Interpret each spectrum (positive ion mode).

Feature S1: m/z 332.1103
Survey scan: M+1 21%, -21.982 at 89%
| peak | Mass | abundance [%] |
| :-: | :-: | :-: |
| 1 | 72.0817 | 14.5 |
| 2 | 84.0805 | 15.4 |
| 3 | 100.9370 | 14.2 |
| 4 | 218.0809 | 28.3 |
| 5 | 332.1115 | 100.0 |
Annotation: Ion C15H19NNaO6+, likely [M+Na]+ of C15H19NO6; structure open. Likely class: Carboxylic acids and derivatives. This ion alone may not settle the call. (p = 0.93). tR 7.3 min. Collision energy 32.
Fragment ions: 332.1115 C15H19NNaO6+ (precursor) | 218.0809 C12H12NO3+ | 84.0805 C5H10N+ | 72.0817 C4H10N+

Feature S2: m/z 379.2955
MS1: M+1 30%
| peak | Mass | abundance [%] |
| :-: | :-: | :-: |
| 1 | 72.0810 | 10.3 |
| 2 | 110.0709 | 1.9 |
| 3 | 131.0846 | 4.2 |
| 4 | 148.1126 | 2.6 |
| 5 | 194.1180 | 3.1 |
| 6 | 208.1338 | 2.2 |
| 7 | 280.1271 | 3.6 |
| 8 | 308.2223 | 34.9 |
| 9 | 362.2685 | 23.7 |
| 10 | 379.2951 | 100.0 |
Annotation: Ion formula probably C22H39N2O3+. (p = 0.78). tR 7.3 min. Collision energy 32.
Fragment ions: 379.2951 C22H39N2O3+ (precursor) | 362.2685 C22H36NO3+ | 308.2223 C18H30NO3+ | 208.1338 C12H18NO2+ | 194.1180 C11H16NO2+ | 148.1126 C10H14N+ | 72.0810 C4H10N+

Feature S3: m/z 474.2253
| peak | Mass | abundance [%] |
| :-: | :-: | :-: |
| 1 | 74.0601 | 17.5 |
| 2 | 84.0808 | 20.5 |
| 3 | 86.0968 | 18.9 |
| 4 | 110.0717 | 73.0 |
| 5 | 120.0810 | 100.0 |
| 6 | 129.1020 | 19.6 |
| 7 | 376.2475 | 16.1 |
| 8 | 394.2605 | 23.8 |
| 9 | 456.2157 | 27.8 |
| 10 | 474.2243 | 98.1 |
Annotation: Composition C24H37KNO6+; not identified further. This ion alone may not settle the call. (p = 0.92). tR 7.3 min. Collision energy 32.
Fragment ions: 474.2243 C24H37KNO6+ (precursor) | 456.2157 C24H35KNO5+ | 394.2605 C22H36NO5+ | 376.2475 C22H34NO4+ | 120.0810 C8H10N+ | 86.0968 C5H12N+ | 84.0808 C5H10N+ | 74.0601 C3H8NO+

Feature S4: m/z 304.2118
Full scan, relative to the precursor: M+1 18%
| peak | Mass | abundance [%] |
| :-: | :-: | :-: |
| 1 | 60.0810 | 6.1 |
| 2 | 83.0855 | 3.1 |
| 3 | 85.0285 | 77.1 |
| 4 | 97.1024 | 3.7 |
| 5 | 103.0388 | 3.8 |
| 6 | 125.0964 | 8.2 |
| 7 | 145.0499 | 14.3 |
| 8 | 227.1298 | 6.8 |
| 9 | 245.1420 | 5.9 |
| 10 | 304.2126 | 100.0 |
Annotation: Fragments are those of a acylcarnitine. Mass fits CAR 8:0;O, C15H29NO5, as [M+H]+. tR 7.3 min. Collision energy 32.
Fragment ions: 304.2126 C15H30NO5+ (precursor) | 145.0499 C6H9O4+ | 125.0964 C8H13O+ | 103.0388 C4H7O3+ | 85.0285 C4H5O2+ | 83.0855 C6H11+ | 60.0810 C3H10N+

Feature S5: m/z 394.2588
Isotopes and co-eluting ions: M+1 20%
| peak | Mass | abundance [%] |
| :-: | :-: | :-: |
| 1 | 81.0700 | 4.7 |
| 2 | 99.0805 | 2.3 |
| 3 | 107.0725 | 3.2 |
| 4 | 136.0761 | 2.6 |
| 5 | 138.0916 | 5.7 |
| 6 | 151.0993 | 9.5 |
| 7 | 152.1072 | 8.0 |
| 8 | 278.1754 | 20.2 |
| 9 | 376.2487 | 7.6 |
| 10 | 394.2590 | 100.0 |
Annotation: Composition C22H36NO5+; not identified further. (p = 0.99). tR 7.3 min. Collision energy 32.
Fragment ions: 394.2590 C22H36NO5+ (precursor) | 376.2487 C22H34NO4+ | 278.1754 C16H24NO3+ | 152.1072 C9H14NO+ | 151.0993 C9H13NO+• | 138.0916 C8H12NO+ | 136.0761 C8H10NO+ | 107.0725 C7H9N+• | 99.0805 C6H11O+ | 81.0700 C6H9+

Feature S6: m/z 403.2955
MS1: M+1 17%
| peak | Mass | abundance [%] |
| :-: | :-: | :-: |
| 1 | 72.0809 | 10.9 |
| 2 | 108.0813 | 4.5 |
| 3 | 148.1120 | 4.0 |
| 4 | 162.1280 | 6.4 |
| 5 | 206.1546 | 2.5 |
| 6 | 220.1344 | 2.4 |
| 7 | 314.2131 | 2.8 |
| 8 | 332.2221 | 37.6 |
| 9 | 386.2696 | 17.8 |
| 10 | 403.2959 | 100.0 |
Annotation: Composition C24H39N2O3+; not identified further. (p = 0.95). tR 7.4 min. Collision energy 32.
Fragment ions: 403.2959 C24H39N2O3+ (precursor) | 386.2696 C24H36NO3+ | 332.2221 C20H30NO3+ | 220.1344 C13H18NO2+ | 206.1546 C13H20NO+ | 162.1280 C11H16N+ | 148.1120 C10H14N+ | 108.0813 C7H10N+ | 72.0809 C4H10N+

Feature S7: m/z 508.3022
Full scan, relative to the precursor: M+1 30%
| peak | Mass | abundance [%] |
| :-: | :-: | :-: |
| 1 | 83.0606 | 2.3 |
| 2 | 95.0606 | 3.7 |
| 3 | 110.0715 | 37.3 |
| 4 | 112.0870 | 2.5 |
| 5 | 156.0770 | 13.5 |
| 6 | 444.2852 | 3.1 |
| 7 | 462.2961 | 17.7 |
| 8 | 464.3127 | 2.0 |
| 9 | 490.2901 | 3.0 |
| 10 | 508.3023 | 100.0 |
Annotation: Ion formula probably C26H42N3O7+. (p = 0.75). tR 7.4 min. Collision energy 32.
Fragment ions: 508.3023 C26H42N3O7+ (precursor) | 490.2901 C26H40N3O6+ | 464.3127 C25H42N3O5+ | 462.2961 C25H40N3O5+ | 444.2852 C25H38N3O4+ | 156.0770 C6H10N3O2+ | 112.0870 C5H10N3+ | 110.0715 C5H8N3+ | 95.0606 C5H7N2+ | 83.0606 C4H7N2+

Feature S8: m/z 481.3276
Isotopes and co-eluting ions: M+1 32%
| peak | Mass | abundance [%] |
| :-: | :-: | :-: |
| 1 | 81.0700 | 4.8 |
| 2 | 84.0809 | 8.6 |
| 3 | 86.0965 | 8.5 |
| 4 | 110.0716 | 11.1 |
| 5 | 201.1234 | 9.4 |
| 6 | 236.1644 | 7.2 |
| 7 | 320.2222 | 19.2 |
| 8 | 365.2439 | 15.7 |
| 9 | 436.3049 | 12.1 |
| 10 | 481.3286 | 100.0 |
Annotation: Ion formula probably C26H45N2O6+. (p = 0.82). tR 7.4 min. Collision energy 32.
Fragment ions: 481.3286 C26H45N2O6+ (precursor) | 436.3049 C25H42NO5+ | 365.2439 C20H33N2O4+ | 320.2222 C19H30NO3+ | 236.1644 C14H22NO2+ | 201.1234 C9H17N2O3+ | 86.0965 C5H12N+ | 84.0809 C5H10N+ | 81.0700 C6H9+

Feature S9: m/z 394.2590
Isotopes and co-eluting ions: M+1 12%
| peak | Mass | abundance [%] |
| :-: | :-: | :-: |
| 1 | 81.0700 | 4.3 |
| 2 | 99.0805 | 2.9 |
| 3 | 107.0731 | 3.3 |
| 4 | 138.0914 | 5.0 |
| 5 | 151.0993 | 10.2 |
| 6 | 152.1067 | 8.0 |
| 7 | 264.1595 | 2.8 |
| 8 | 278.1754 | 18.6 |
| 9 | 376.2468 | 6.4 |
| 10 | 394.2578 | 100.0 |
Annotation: Composition C22H36NO5+; not identified further. (p = 0.99). tR 7.4 min. Collision energy 32.
Fragment ions: 394.2578 C22H36NO5+ (precursor) | 278.1754 C16H24NO3+ | 264.1595 C15H22NO3+ | 152.1067 C9H14NO+ | 151.0993 C9H13NO+• | 138.0914 C8H12NO+ | 107.0731 C7H9N+• | 99.0805 C6H11O+ | 81.0700 C6H9+

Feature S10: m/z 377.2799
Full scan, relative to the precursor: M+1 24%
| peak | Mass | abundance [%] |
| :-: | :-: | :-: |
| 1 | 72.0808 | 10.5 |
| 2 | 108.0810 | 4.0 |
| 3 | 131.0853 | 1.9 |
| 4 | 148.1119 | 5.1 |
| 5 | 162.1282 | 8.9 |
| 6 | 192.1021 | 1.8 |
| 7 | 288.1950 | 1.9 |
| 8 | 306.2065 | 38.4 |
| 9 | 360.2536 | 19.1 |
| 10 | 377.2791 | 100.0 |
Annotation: Composition C22H37N2O3+; not identified further. (p = 0.91). tR 7.4 min. Collision energy 32.
Fragment ions: 377.2791 C22H37N2O3+ (precursor) | 360.2536 C22H34NO3+ | 306.2065 C18H28NO3+ | 192.1021 C11H14NO2+ | 162.1282 C11H16N+ | 148.1119 C10H14N+ | 131.0853 C10H11+ | 108.0810 C7H10N+ | 72.0808 C4H10N+

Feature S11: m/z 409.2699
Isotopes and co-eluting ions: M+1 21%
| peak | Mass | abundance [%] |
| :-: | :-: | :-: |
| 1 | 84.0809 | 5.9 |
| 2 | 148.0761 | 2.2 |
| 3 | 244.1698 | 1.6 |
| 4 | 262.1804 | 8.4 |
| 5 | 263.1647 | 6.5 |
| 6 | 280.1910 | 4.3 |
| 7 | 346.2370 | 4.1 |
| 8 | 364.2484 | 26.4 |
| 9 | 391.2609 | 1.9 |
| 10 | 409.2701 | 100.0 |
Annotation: Composition C22H37N2O5+; not identified further. (p = 0.95). tR 7.4 min. Collision energy 32.
Fragment ions: 409.2701 C22H37N2O5+ (precursor) | 391.2609 C22H35N2O4+ | 364.2484 C21H34NO4+ | 346.2370 C21H32NO3+ | 280.1910 C16H26NO3+ | 263.1647 C16H23O3+ | 262.1804 C16H24NO2+ | 244.1698 C16H22NO+ | 148.0761 C9H10NO+ | 84.0809 C5H10N+

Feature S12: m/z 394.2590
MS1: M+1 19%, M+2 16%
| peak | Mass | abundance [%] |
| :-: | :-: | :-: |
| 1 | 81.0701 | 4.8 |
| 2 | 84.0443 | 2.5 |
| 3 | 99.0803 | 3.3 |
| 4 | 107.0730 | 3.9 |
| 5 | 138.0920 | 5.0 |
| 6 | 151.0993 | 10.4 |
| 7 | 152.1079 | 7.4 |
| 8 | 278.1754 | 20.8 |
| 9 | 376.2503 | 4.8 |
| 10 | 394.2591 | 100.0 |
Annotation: Composition C22H36NO5+; not identified further. (p = 0.99). tR 7.5 min. Collision energy 32.
Fragment ions: 394.2591 C22H36NO5+ (precursor) | 278.1754 C16H24NO3+ | 152.1079 C9H14NO+ | 151.0993 C9H13NO+• | 138.0920 C8H12NO+ | 107.0730 C7H9N+• | 99.0803 C6H11O+ | 84.0443 C4H6NO+ | 81.0701 C6H9+

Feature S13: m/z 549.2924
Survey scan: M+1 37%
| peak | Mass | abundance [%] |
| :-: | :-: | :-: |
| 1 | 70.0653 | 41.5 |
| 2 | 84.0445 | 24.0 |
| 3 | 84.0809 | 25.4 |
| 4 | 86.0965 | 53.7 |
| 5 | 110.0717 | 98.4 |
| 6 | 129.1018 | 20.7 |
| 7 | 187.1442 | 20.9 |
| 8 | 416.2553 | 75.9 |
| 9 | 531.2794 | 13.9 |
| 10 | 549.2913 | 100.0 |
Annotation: Level 4: C26H35F3N8O2 | [M+H]+. tR 7.5 min. Collision energy 32.
Fragment ions: 549.2913 C26H36F3N8O2+ (precursor) | 531.2794 C26H34F3N8O+ | 416.2553 C24H30N7+ | 187.1442 C9H19N2O2+ | 129.1018 C6H13N2O+ | 86.0965 C5H12N+ | 84.0809 C5H10N+ | 84.0445 C4H6NO+ | 70.0653 C4H8N+

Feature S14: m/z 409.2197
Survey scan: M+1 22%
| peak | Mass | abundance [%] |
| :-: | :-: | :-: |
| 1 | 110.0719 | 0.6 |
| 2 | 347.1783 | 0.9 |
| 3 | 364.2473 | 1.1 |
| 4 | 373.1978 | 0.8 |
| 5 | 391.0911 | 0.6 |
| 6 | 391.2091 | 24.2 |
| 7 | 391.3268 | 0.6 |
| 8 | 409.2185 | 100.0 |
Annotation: Ion C20H34NaO7+, likely [M+Na]+ of C20H34O7; structure open. (p = 0.96). tR 7.5 min. Collision energy 32.
Candidates for C20H34O7 [M+Na]+, with the chance of each: 12% Rhodojaponin VI, CC1(O)CC23CC(O)C4(O)C(C(O)C(O)C4(C)C)C(C)(O)C2CCC1C3O | 11% CC(O)CCCC(O)C=CC1C(O)CC(O)C1CC(=O)CCCCC(=O)O | 5% Kalmitoxin I, CC1(O)CC23C(O)C1CCC2C(C)(O)C1CC(O)C(C)(C)C1(O)C(O)C3O | 72% other
Fragment ions: 409.2185 C20H34NaO7+ (precursor) | 391.2091 C20H32NaO6+

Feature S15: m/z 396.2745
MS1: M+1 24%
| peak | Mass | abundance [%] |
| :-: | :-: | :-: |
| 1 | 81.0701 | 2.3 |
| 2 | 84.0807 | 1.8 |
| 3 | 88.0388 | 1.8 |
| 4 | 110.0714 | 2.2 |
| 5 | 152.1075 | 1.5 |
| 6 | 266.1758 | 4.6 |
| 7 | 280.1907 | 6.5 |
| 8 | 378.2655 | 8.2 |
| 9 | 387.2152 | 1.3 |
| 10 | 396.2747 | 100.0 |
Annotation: Composition C22H38NO5+; not identified further. (p = 0.98). tR 7.6 min. Collision energy 32.
Fragment ions: 396.2747 C22H38NO5+ (precursor) | 378.2655 C22H36NO4+ | 280.1907 C16H26NO3+ | 266.1758 C15H24NO3+ | 152.1075 C9H14NO+ | 88.0388 C3H6NO2+ | 84.0807 C5H10N+ | 81.0701 C6H9+

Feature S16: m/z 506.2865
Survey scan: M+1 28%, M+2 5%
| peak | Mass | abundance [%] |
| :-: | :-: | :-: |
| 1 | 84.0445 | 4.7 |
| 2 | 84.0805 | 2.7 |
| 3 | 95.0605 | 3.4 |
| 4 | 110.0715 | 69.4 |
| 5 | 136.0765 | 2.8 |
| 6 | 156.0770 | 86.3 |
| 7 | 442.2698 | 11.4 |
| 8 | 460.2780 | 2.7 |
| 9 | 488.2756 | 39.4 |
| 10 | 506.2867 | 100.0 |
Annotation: Ion C26H40N3O7+, likely [M+H]+ of C26H39N3O7; structure open. (p = 0.78). tR 7.6 min. Collision energy 32.
Fragment ions: 506.2867 C26H40N3O7+ (precursor) | 488.2756 C26H38N3O6+ | 442.2698 C25H36N3O4+ | 156.0770 C6H10N3O2+ | 110.0715 C5H8N3+ | 84.0445 C4H6NO+

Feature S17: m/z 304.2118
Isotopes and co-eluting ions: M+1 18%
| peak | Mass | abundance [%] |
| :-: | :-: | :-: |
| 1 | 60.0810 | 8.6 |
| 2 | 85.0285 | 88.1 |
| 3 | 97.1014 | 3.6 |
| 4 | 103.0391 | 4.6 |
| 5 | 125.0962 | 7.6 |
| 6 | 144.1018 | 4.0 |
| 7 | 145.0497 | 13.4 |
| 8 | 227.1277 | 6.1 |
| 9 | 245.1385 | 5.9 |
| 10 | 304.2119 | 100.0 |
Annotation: Lipid: CAR 8:0;O (C15H29NO5, [M+H]+). tR 7.6 min. Collision energy 32.
Fragment ions: 304.2119 C15H30NO5+ (precursor) | 245.1385 C12H21O5+ | 227.1277 C12H19O4+ | 145.0497 C6H9O4+ | 144.1018 C7H14NO2+ | 125.0962 C8H13O+ | 103.0391 C4H7O3+ | 97.1014 C7H13+ | 85.0285 C4H5O2+ | 60.0810 C3H10N+

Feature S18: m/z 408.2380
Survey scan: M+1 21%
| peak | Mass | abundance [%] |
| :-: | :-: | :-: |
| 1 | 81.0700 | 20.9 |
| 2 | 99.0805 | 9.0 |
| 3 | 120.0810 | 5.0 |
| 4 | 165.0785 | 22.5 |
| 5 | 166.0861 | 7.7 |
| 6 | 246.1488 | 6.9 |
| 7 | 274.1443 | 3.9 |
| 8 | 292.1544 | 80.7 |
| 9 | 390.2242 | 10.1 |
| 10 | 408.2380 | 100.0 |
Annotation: Composition C22H34NO6+; not identified further. (p = 0.99). tR 7.7 min. Collision energy 32.
Fragment ions: 408.2380 C22H34NO6+ (precursor) | 292.1544 C16H22NO4+ | 274.1443 C16H20NO3+ | 246.1488 C15H20NO2+ | 166.0861 C9H12NO2+ | 165.0785 C9H11NO2+• | 120.0810 C8H10N+ | 99.0805 C6H11O+ | 81.0700 C6H9+

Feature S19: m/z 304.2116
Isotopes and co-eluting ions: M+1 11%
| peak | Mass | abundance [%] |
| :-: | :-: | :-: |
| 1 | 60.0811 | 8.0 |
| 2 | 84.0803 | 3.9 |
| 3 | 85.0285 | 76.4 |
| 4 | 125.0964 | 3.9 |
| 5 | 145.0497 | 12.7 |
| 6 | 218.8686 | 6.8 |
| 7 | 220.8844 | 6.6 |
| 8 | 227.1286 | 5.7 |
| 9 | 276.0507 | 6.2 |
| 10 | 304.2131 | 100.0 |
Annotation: Fragments are those of a acylcarnitine. Mass fits CAR 8:0;O, C15H29NO5, as [M+H]+. tR 7.7 min. Collision energy 32.
Fragment ions: 304.2131 C15H30NO5+ (precursor) | 227.1286 C12H19O4+ | 145.0497 C6H9O4+ | 125.0964 C8H13O+ | 85.0285 C4H5O2+ | 84.0803 C5H10N+ | 60.0811 C3H10N+

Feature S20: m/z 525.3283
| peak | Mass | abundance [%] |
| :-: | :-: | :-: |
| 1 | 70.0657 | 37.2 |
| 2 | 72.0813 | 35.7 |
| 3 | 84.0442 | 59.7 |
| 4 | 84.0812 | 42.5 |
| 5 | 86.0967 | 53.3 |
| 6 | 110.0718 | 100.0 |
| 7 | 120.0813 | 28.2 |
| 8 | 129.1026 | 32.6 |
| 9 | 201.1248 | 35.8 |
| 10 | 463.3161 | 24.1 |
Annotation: Composition C26H45N4O7+; not identified further. This ion alone may not settle the call. (p = 0.96). tR 7.7 min. Collision energy 32.
Fragment ions: 129.1026 C6H13N2O+ | 120.0813 C8H10N+ | 110.0718 C5H8N3+ | 86.0967 C5H12N+ | 84.0812 C5H10N+ | 84.0442 C4H6NO+ | 72.0813 C4H10N+ | 70.0657 C4H8N+

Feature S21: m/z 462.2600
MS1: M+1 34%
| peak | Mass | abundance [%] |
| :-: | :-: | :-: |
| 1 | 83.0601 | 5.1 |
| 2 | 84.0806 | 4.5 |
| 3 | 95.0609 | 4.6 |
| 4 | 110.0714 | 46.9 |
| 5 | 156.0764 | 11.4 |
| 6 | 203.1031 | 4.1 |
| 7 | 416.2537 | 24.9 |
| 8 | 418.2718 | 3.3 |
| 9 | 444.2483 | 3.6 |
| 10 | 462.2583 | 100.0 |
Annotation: Composition C24H36N3O6+; not identified further. Likely class: Carboxylic acids and derivatives. (p = 0.99). tR 7.7 min. Collision energy 32.
Fragment ions: 462.2583 C24H36N3O6+ (precursor) | 444.2483 C24H34N3O5+ | 418.2718 C23H36N3O4+ | 416.2537 C23H34N3O4+ | 203.1031 C8H15N2O4+ | 156.0764 C6H10N3O2+ | 110.0714 C5H8N3+ | 95.0609 C5H7N2+ | 84.0806 C5H10N+ | 83.0601 C4H7N2+

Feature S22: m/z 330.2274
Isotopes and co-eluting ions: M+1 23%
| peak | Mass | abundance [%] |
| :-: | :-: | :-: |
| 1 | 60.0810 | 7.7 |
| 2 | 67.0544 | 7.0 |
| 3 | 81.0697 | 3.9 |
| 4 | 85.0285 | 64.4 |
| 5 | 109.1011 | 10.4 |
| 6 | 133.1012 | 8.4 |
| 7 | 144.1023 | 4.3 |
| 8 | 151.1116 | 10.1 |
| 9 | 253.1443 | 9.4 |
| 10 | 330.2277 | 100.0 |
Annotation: Level 3: CAR 10:1;O | C17H31NO5 | [M+H]+. tR 7.7 min. Collision energy 32.
Fragment ions: 330.2277 C17H32NO5+ (precursor) | 253.1443 C14H21O4+ | 151.1116 C10H15O+ | 144.1023 C7H14NO2+ | 133.1012 C10H13+ | 109.1011 C8H13+ | 85.0285 C4H5O2+ | 81.0697 C6H9+ | 67.0544 C5H7+ | 60.0810 C3H10N+

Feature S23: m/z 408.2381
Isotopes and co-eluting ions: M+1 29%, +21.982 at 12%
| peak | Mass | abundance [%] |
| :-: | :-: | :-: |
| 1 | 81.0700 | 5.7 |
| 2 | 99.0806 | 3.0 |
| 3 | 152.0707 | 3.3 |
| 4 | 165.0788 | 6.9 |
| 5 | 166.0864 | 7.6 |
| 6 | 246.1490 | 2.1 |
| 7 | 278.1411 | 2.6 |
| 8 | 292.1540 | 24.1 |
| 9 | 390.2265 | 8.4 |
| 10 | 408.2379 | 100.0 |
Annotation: Composition C22H34NO6+; not identified further. (p = 0.99). tR 7.8 min. Collision energy 32.
Fragment ions: 408.2379 C22H34NO6+ (precursor) | 292.1540 C16H22NO4+ | 246.1490 C15H20NO2+ | 166.0864 C9H12NO2+ | 165.0788 C9H11NO2+• | 152.0707 C8H10NO2+ | 99.0806 C6H11O+ | 81.0700 C6H9+

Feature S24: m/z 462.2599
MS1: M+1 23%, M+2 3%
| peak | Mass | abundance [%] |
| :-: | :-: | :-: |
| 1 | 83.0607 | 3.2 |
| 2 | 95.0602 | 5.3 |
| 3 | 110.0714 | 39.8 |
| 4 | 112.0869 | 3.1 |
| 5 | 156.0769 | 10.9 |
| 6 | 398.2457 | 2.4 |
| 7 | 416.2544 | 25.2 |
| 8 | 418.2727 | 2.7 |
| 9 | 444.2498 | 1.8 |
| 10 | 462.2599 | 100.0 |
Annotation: Composition C24H36N3O6+; not identified further. Likely class: Carboxylic acids and derivatives. (p = 0.99). tR 7.8 min. Collision energy 32.
Fragment ions: 462.2599 C24H36N3O6+ (precursor) | 444.2498 C24H34N3O5+ | 416.2544 C23H34N3O4+ | 398.2457 C23H32N3O3+ | 156.0769 C6H10N3O2+ | 112.0869 C5H10N3+ | 110.0714 C5H8N3+ | 95.0602 C5H7N2+ | 83.0607 C4H7N2+

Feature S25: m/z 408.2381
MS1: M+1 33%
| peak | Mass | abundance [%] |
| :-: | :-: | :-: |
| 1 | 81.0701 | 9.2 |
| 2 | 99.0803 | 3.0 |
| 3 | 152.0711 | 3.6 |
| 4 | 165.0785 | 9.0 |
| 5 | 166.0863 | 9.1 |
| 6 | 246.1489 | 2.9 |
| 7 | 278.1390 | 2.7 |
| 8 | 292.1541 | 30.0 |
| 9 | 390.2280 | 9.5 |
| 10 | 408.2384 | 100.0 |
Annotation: Composition C22H34NO6+; not identified further. (p = 0.99). tR 7.8 min. Collision energy 32.
Fragment ions: 408.2384 C22H34NO6+ (precursor) | 390.2280 C22H32NO5+ | 292.1541 C16H22NO4+ | 278.1390 C15H20NO4+ | 246.1489 C15H20NO2+ | 166.0863 C9H12NO2+ | 165.0785 C9H11NO2+• | 152.0711 C8H10NO2+ | 99.0803 C6H11O+ | 81.0701 C6H9+

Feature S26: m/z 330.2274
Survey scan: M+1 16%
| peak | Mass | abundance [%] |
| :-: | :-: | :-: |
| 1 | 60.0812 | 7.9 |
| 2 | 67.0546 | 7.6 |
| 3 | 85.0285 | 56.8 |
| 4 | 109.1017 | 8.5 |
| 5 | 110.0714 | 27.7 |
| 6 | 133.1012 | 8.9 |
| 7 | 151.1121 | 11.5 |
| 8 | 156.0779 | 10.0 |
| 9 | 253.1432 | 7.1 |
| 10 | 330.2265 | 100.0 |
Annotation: Fragments are those of a acylcarnitine. Mass fits CAR 10:1;O, C17H31NO5, as [M+H]+. Only the carbons, unsaturation and extra oxygens of the chain are known. tR 7.9 min. Collision energy 32.
Fragment ions: 330.2265 C17H32NO5+ (precursor) | 253.1432 C14H21O4+ | 151.1121 C10H15O+ | 133.1012 C10H13+ | 109.1017 C8H13+ | 85.0285 C4H5O2+ | 67.0546 C5H7+ | 60.0812 C3H10N+

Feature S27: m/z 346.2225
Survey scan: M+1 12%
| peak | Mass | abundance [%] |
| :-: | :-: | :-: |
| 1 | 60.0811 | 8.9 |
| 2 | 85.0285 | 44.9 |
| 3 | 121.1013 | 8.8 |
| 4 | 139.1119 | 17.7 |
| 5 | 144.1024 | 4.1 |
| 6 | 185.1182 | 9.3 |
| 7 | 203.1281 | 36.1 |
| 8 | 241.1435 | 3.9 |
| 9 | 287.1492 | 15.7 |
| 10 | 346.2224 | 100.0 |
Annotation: CAR 10:1;O2, C17H31NO6, [M+H]+; acylcarnitine by its class-specific fragments. tR 7.9 min. Collision energy 32.
Fragment ions: 346.2224 C17H32NO6+ (precursor) | 287.1492 C14H23O6+ | 241.1435 C13H21O4+ | 203.1281 C10H19O4+ | 185.1182 C10H17O3+ | 144.1024 C7H14NO2+ | 139.1119 C9H15O+ | 121.1013 C9H13+ | 85.0285 C4H5O2+ | 60.0811 C3H10N+

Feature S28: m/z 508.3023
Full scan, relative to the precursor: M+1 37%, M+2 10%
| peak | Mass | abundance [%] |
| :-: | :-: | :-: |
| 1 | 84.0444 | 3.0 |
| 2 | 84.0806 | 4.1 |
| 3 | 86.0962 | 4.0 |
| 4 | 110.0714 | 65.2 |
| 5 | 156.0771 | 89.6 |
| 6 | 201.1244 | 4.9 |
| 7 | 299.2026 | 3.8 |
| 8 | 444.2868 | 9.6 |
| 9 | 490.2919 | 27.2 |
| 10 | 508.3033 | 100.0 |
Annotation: Ion formula probably C26H42N3O7+. (p = 0.75). tR 7.9 min. Collision energy 32.
Fragment ions: 508.3033 C26H42N3O7+ (precursor) | 490.2919 C26H40N3O6+ | 444.2868 C25H38N3O4+ | 201.1244 C9H17N2O3+ | 156.0771 C6H10N3O2+ | 110.0714 C5H8N3+ | 86.0962 C5H12N+ | 84.0806 C5H10N+

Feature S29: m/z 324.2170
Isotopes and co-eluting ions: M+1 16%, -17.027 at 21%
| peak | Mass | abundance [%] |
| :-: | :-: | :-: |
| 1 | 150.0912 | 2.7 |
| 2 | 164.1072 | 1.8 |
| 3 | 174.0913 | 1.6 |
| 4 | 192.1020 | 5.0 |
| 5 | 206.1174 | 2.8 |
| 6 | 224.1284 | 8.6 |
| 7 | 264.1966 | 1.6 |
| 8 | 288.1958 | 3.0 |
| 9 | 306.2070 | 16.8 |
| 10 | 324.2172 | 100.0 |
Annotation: Composition C18H30NO4+; not identified further. (p = 0.99). tR 7.9 min. Collision energy 32.
Fragment ions: 324.2172 C18H30NO4+ (precursor) | 306.2070 C18H28NO3+ | 288.1958 C18H26NO2+ | 264.1966 C16H26NO2+ | 224.1284 C12H18NO3+ | 206.1174 C12H16NO2+ | 192.1020 C11H14NO2+ | 174.0913 C11H12NO+ | 164.1072 C10H14NO+ | 150.0912 C9H12NO+

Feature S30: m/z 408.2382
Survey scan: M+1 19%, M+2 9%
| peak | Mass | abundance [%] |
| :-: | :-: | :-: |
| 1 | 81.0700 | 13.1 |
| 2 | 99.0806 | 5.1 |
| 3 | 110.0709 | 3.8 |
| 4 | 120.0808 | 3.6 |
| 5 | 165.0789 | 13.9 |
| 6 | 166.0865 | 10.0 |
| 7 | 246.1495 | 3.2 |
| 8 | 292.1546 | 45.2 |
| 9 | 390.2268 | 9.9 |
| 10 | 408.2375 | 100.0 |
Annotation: Composition C22H34NO6+; not identified further. (p = 0.99). tR 7.9 min. Collision energy 32.
Fragment ions: 408.2375 C22H34NO6+ (precursor) | 390.2268 C22H32NO5+ | 292.1546 C16H22NO4+ | 246.1495 C15H20NO2+ | 166.0865 C9H12NO2+ | 165.0789 C9H11NO2+• | 120.0808 C8H10N+ | 99.0806 C6H11O+ | 81.0700 C6H9+

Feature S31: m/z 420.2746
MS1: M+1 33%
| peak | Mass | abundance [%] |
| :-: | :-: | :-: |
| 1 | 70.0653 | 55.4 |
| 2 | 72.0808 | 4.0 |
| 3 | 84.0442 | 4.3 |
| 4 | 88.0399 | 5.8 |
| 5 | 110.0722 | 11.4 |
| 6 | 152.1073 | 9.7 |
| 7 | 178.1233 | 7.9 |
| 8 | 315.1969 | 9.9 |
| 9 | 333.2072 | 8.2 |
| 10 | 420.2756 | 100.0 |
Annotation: Ion formula probably C24H38NO5+. (p = 0.83). tR 7.9 min. Collision energy 32.
Fragment ions: 420.2756 C24H38NO5+ (precursor) | 333.2072 C20H29O4+ | 315.1969 C20H27O3+ | 178.1233 C11H16NO+ | 152.1073 C9H14NO+ | 88.0399 C3H6NO2+ | 84.0442 C4H6NO+ | 72.0808 C4H10N+ | 70.0653 C4H8N+

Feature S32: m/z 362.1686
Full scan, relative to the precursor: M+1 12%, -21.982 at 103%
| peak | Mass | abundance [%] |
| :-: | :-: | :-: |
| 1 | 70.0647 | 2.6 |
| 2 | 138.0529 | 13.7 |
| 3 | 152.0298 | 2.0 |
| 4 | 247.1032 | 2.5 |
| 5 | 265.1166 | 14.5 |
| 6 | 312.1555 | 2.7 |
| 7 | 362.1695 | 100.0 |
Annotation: Ion C16H25N3NaO5+, likely [M+Na]+ of C16H25N3O5; structure open. (p = 0.97). tR 8.0 min. Collision energy 32.
Candidates for C16H25N3O5 [M+Na]+, with the chance of each: 29% CCC(C)C(NC(=O)C1CCC(=O)N1)C(=O)N1CCCC1C(=O)O | 26% CC(C)CC(NC(=O)C1CCC(=O)N1)C(=O)N1CCCC1C(=O)O | 45% other
Fragment ions: 362.1695 C16H25N3NaO5+ (precursor) | 312.1555 C14H22N3O5+ | 265.1166 C11H18N2NaO4+ | 138.0529 C5H9NNaO2+ | 70.0647 C4H8N+

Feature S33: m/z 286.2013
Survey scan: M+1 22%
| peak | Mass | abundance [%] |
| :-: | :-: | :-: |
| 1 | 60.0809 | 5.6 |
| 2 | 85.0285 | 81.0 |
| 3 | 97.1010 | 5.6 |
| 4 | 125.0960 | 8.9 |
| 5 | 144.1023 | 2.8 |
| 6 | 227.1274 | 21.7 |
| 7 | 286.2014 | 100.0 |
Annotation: Composition C15H28NO4+; not identified further. Likely class: Fatty Acyls. (p = 1.00). tR 8.0 min. Collision energy 32.
Fragment ions: 286.2014 C15H28NO4+ (precursor) | 227.1274 C12H19O4+ | 125.0960 C8H13O+ | 97.1010 C7H13+ | 85.0285 C4H5O2+ | 60.0809 C3H10N+

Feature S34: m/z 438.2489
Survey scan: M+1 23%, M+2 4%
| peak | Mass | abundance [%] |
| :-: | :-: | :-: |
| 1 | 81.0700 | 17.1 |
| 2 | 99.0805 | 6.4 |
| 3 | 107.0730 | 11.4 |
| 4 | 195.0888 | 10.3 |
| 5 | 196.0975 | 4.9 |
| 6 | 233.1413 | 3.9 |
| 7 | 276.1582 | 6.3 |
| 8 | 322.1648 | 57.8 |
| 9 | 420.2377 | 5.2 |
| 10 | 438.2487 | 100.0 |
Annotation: Ion formula probably C23H36NO7+. (p = 0.51). tR 8.0 min. Collision energy 32.
Fragment ions: 438.2487 C23H36NO7+ (precursor) | 420.2377 C23H34NO6+ | 322.1648 C17H24NO5+ | 196.0975 C10H14NO3+ | 195.0888 C10H13NO3+• | 107.0730 C7H9N+• | 99.0805 C6H11O+ | 81.0700 C6H9+

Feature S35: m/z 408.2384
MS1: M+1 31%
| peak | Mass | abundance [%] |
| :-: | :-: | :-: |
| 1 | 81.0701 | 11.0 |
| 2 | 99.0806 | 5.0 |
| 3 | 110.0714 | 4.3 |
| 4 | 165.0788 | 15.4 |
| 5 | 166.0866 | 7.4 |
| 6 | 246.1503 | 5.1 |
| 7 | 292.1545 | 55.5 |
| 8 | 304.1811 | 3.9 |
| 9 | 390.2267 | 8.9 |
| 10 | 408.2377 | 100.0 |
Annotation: Composition C22H34NO6+; not identified further. (p = 0.99). tR 8.0 min. Collision energy 32.
Fragment ions: 408.2377 C22H34NO6+ (precursor) | 390.2267 C22H32NO5+ | 292.1545 C16H22NO4+ | 166.0866 C9H12NO2+ | 165.0788 C9H11NO2+• | 99.0806 C6H11O+ | 81.0701 C6H9+

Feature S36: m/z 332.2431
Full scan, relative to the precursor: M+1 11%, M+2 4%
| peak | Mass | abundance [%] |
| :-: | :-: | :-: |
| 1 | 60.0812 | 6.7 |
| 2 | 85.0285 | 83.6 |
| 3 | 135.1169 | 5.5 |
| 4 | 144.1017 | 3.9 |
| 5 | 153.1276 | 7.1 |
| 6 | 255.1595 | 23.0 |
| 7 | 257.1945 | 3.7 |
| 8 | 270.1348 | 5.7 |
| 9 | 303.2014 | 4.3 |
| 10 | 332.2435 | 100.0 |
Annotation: acylcarnitine; CAR 10:0;O; C17H33NO5; [M+H]+. The places of the oxygens and of any double bond are not determined. tR 8.0 min. Collision energy 32.
Fragment ions: 332.2435 C17H34NO5+ (precursor) | 255.1595 C14H23O4+ | 153.1276 C10H17O+ | 144.1017 C7H14NO2+ | 135.1169 C10H15+ | 85.0285 C4H5O2+ | 60.0812 C3H10N+

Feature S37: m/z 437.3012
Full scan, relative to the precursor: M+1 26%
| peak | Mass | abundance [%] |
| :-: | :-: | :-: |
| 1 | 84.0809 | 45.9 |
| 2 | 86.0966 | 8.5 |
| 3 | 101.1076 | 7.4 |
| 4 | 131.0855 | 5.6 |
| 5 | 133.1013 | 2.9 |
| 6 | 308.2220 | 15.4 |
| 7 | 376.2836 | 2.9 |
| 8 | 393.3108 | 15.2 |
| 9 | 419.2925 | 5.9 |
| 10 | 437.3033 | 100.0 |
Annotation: Ion formula probably C24H41N2O5+. (p = 0.81). tR 8.0 min. Collision energy 32.
Fragment ions: 437.3033 C24H41N2O5+ (precursor) | 393.3108 C23H41N2O3+ | 308.2220 C18H30NO3+ | 133.1013 C10H13+ | 131.0855 C10H11+ | 101.1076 C5H13N2+ | 86.0966 C5H12N+ | 84.0809 C5H10N+

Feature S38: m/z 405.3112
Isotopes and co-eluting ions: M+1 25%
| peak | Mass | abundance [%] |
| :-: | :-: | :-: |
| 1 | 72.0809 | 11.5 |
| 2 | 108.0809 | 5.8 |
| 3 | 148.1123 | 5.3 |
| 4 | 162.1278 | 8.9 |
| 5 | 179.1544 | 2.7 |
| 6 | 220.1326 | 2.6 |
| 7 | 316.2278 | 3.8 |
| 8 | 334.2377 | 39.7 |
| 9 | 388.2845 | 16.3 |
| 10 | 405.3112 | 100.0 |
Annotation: Composition C24H41N2O3+; not identified further. (p = 0.98). tR 8.0 min. Collision energy 32.
Fragment ions: 405.3112 C24H41N2O3+ (precursor) | 388.2845 C24H38NO3+ | 334.2377 C20H32NO3+ | 316.2278 C20H30NO2+ | 220.1326 C13H18NO2+ | 179.1544 C11H19N2+ | 162.1278 C11H16N+ | 148.1123 C10H14N+ | 108.0809 C7H10N+ | 72.0809 C4H10N+

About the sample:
Organism: Homo sapiens
Acquired on: Thermo Q Exactive HF-X Orbitrap
Study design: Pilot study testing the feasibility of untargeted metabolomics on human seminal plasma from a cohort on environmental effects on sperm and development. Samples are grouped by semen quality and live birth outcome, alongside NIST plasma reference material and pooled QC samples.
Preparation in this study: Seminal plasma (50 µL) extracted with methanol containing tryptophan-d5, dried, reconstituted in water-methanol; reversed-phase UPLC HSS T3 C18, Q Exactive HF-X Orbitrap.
Sample: birth outcome: Live birth; clinical group: low semen quality; material: seminal plasma
Dataset: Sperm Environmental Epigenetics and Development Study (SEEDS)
